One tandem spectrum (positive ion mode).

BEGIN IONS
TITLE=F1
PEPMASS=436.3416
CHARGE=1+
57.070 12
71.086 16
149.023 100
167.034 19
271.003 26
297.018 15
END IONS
Ion C26H46NO4+, likely [M+NH4]+ of C26H42O4; structure open. Class: Benzene and substituted derivatives. Elutes at 1.4 min.
Peaks: m/z 57.070 C4H9+ | m/z 71.086 C5H11+ | m/z 149.023 C8H5O3+ | m/z 167.034 C8H7O4+

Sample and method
Source given for the study: built environment
MS platform: Q Exactive
Preparation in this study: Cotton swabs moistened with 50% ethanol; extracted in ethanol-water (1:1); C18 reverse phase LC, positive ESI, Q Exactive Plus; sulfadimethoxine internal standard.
Material: linoleum surface swab
Extract: 50% ethanol
Setting: research building
Surface location: floor_by_exit
Method: C18 positive ESI Q Exactive Plus
Data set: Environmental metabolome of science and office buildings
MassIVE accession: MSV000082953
